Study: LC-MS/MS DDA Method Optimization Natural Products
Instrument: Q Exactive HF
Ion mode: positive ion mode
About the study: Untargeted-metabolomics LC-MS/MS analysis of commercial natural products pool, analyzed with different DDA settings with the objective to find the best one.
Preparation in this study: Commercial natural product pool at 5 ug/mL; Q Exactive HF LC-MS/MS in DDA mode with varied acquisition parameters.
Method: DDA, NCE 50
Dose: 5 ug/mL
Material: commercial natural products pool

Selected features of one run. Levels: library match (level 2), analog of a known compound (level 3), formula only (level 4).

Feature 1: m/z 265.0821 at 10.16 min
74.0607 20
108.0449 21
126.0550 42 C6H8NO2+ (C6H5NO3 lost)
135.0554 62 C7H7N2O+ (C5H6O4 lost)
136.0394 999 C7H6NO2+ (C5H7NO3 lost)
146.0237 83
154.0498 101 C7H8NO3+ (C5H5NO2 lost)
163.0864 30
164.0342 24
191.0815 220 C10H11N2O2+ (C2H2O3 lost)
237.0870 223 C11H13N2O4+ (CO lost)
-> Composition C12H13N2O5+; not identified further. May be an in-source fragment.

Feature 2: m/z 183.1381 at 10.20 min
55.0550 261 C4H7+ (C7H12O2 lost)
56.9429 26
57.0342 32
57.0706 67 C4H9+ (C7H10O2 lost)
59.9310 29
67.0549 288 C5H7+ (C6H12O2 lost)
69.0705 365 C5H9+ (C6H10O2 lost)
71.0498 66 C4H7O+ (C7H12O lost)
71.0862 21
72.9378 23
79.0548 72 C6H7+ (C5H12O2 lost)
81.0705 999 C6H9+ (C5H10O2 lost)
83.0861 52 C6H11+ (C5H8O2 lost)
93.0706 33
95.0497 49 C6H7O+ (C5H12O lost)
95.0860 809 C7H11+ (C4H8O2 lost)
99.0446 22
109.0652 22
109.1016 24
113.9640 55
118.9676 107
137.1328 52 C10H17+ (CH2O2 lost)
-> Composition C11H19O2+; not identified further.

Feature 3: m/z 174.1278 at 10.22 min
57.0704 54 C4H9+ (C8H7N lost)
91.0548 32 C7H7+ (C5H9N lost)
106.0654 111 C7H8N+ (C5H8 lost)
117.0573 73
118.0653 497 C8H8N+ (C4H8 lost)
130.0646 51 C9H8N+ (C3H8 lost)
131.0729 93 C9H9N+•
132.0809 851 C9H10N+ (C3H6 lost)
135.0322 31
144.0807 202 C10H10N+ (C2H6 lost)
145.0888 289 C10H11N+•
146.0793 41
146.0962 107 C10H12N+ (C2H4 lost)
157.1014 38 C12H13+ (NH3 lost)
158.0969 160 C11H12N+ (CH4 lost)
159.1044 251 C11H13N+•
169.0350 36
174.1279 999 C12H16N+ precursor
-> [M+H]+ of 2,2,4-Trimethyl-1,2-dihydroquinoline (C12H15N); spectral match. CC1=CC(C)(C)Nc2ccccc21. (Quinolines and derivatives)

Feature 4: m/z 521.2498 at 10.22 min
56.9714 40
57.0706 48 C4H9+
80.0499 42
108.9321 37
136.0394 999 C7H6NO2+
146.0239 54
154.0501 85
164.0343 219 C8H6NO3+
191.0812 147 C10H11N2O2+
237.0878 269 C11H13N2O4+
245.7342 37
379.0108 42
-> Formula C26H36N2O9, ion [M+H]+. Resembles Antimycin A3 (CCCCC1C(=O)OC(C)C(NC(=O)c2cccc(NC=O)c2O)C(=O)OC(C)C1OC(=O)CC(C)C) but not peak for peak; possibly an isomer. Class: Benzenoids / Benzene and substituted derivatives.

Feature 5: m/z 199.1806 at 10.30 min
55.0551 69 C4H7+ (C7H16N2O lost)
72.0451 138 C3H6NO+ (C8H17N lost)
74.0970 999 C4H12N+ (C7H11NO lost)
83.0860 143 C6H11+ (C5H12N2O lost)
100.0760 236 C5H10NO+ (C6H13N lost)
143.0856 30
156.0946 36
157.1018 56
171.1178 29
-> C11H23N2O+; most likely C11H22N2O as [M+H]+. No structure assigned. Likely class: Organic carbonic acids and derivatives.
Ranked candidates for C11H22N2O [M+H]+: 0.20 3-cyclohexyl-1,1-diethylurea, CCN(CC)C(=O)NC1CCCCC1; 0.80 not listed

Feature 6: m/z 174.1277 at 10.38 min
57.0705 36 C4H9+ (C8H7N lost)
81.0706 35
91.0549 38 C7H7+ (C5H9N lost)
106.0655 107 C7H8N+ (C5H8 lost)
117.0576 43
118.0654 463 C8H8N+ (C4H8 lost)
130.0659 73 C9H8N+ (C3H8 lost)
131.0731 60
132.0810 871 C9H10N+ (C3H6 lost)
144.0813 200 C10H10N+ (C2H6 lost)
145.0889 242 C10H11N+•
146.0795 42
146.0962 85 C10H12N+ (C2H4 lost)
158.0968 169 C11H12N+ (CH4 lost)
159.1044 268 C11H13N+•
169.0351 46
172.1125 29
174.1278 999 C12H16N+ precursor
-> [M+H]+ of 2,2,4-Trimethyl-1,2-dihydroquinoline (C12H15N); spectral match. C1=C(C)c2ccccc2NC1(C)C. Belongs to Organoheterocyclic compounds / Quinolines and derivatives.

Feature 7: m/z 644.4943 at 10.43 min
57.0706 457 C4H9+
70.8981 49
71.0861 280 C5H11+
73.0655 84 C4H9O+
74.0968 73
85.1017 135 C6H13+
87.0447 100 C4H7O2+
89.0602 999 C4H9O2+
245.0907 79
456.6657 62
593.3835 66
-> C32H70NO11+; most likely C32H66O11 as [M+NH4]+. No structure assigned. Likely class: Organooxygen compounds.
Ranked candidates for C32H66O11 [M+NH4]+: 0.46 CCCCCCCCCCCCOCCOCCOCCOCCOCCOCCOCCOCCOCCOCCO; 0.54 not listed

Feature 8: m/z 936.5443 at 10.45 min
84.0814 340 C5H10N+
91.0545 37
105.0704 64 C8H9+
106.0630 67 C5H9NNa+
123.0810 56 C8H11O+
124.0497 124
137.0574 37
145.1015 85 C11H13+
150.0523 49 C6H9NNaO2+
152.0683 160 C6H11NNaO2+
205.1200 96 C11H18NaO2+
209.0421 999 C8H10NaO5+
216.8622 46
285.1825 77 C17H26NaO2+
287.1622 38
301.1778 54 C17H26NaO3+
311.1980 109 C19H28NaO2+
320.1090 49
345.2033 125 C19H30NaO4+
381.2409 126 C23H34NaO3+
397.2352 67 C23H34NaO4+
409.2349 198 C24H34NaO4+
-> [M+Na]+ of C51H79NO13: Rapamycin, COC1CC2CCC(C)C(O)(O2)C(=O)C(=O)N2CCCCC2C(=O)OC(C(C)CC2CCC(O)C(OC)C2)CC(=O)C(C)C=C(C)C(O)C(OC)C(=O)C(C)CC(C)C=CC=CC=C1C, or an isomer much like it.
Ranked candidates for C51H79NO13 [M+Na]+: 0.16 Rapamycin, COC1CC2CCC(C)C(O)(O2)C(=O)C(=O)N2CCCCC2C(=O)OC(C(C)CC2CCC(O)C(OC)C2)CC(=O)C(C)C=C(C)C(O)C(OC)C(=O)C(C)CC(C)C=CC=CC=C1C; 0.03 COC1CC2CCC(C)C(O)(O2)C(=O)C(=O)N2CCCCC2C(=O)OC(C(C)CC2CCC(O)C(OC)C2)CC(=O)C(C)C=C(C)C(OC)C(O)C(=O)C(C)CC(C)C=CC=CC=C1C; 0.81 not listed

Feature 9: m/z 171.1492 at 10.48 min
55.0549 178 C4H7+ (C5H12N2O lost)
57.0705 23
72.0450 999 C3H6NO+ (C6H13N lost)
83.0861 273 C6H11+ (C3H8N2O lost)
89.0714 556 C3H9N2O+ (C6H10 lost)
100.1125 29
156.0934 24
171.1496 89 C9H19N2O+ precursor
-> Composition C9H19N2O+; not identified further.

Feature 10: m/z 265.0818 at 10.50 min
108.0447 23
126.0550 39
135.0554 67 C7H7N2O+ (C5H6O4 lost)
136.0393 999 C7H6NO2+ (C5H7NO3 lost)
146.0238 79
154.0498 101 C7H8NO3+ (C5H5NO2 lost)
164.0346 26
191.0815 230 C10H11N2O2+ (C2H2O3 lost)
237.0869 230 C11H13N2O4+ (CO lost)
-> Composition C12H13N2O5+; not identified further.
Ranked candidates: 0.07 CC1OC(=O)C1NC(=O)c1cccc(NC=O)c1O as [M+H]+ (in silico); 0.07 Streptomyceamide B, CC1OC(=O)c2cccc(NC=O)c2OC(=O)C1N as [M+H]+; 0.06 N-(3-formamido-2-hydroxybenzoyl)-l-threonine, CC(O)C(NC(=O)c1cccc(NC=O)c1O)C(=O)O as [M+H-H2O]+; 0.06 CC1OC(c2cccc(NC=O)c2O)=NC1C(=O)O as [M+H]+ (in silico); 0.74 not listed

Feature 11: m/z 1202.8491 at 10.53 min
86.0969 117 C5H12N+
100.0397 248 C4H6NO2+
100.1125 999 C6H14N+
107.0859 89 C8H11+
114.0916 219 C6H12NO+
125.0964 77 C8H13O+
128.1071 452 C7H14NO+
136.1122 103 C9H14N+
138.1278 161 C9H16N+
156.1021 206 C8H14NO2+
156.1384 622 C9H18NO+
166.1227 176 C10H16NO+
168.1020 54 C9H14NO2+
170.1176 73 C9H16NO2+
171.1492 217 C9H19N2O+
182.1175 145 C10H16NO2+
199.1441 325 C10H19N2O2+
210.1488 111 C12H20NO2+
223.1807 69 C13H23N2O+
224.1641 204 C13H22NO2+
241.1911 98 C13H25N2O2+
323.2329 54 C18H31N2O3+
-> Composition C62H112N11O12+; not identified further. Likely class: Peptidomimetics.

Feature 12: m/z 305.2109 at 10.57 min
55.0549 319 C4H7+
57.0706 272 C4H9+
67.0548 802 C5H7+
69.0341 619 C4H5O+
69.0706 283 C5H9+
73.0653 255
79.0548 349 C6H7+
80.0500 555
81.0535 211
81.0704 815 C6H9+
85.0652 210
91.0547 353 C7H7+
93.0703 579 C7H9+
95.0495 511 C6H7O+
95.0860 356 C7H11+
105.0701 418 C8H9+
107.0860 333 C8H11+ (C11H18O3 lost)
109.0650 275 C7H9O+ (C12H20O2 lost)
109.1014 999 C8H13+ (C11H16O3 lost)
119.0857 347 C9H11+ (C10H18O3 lost)
123.1170 393 C9H15+ (C10H14O3 lost)
133.1011 217 C10H13+ (C9H16O3 lost)
-> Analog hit: 7-ethenyl-1,4a,7-trimethyl-6-oxo-2,3,4,8,8a,9,10,10a-octahydrophenanthrene-1-carboxylic acid | C=CC1(C)CC2CCC3C(C)(C(=O)O)CCCC3(C)C2=CC1=O | [M+H]+ | delta -12.0000 | -C. 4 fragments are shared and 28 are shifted. That gives C19H28O3 ([M+H]+). The link is tentative.
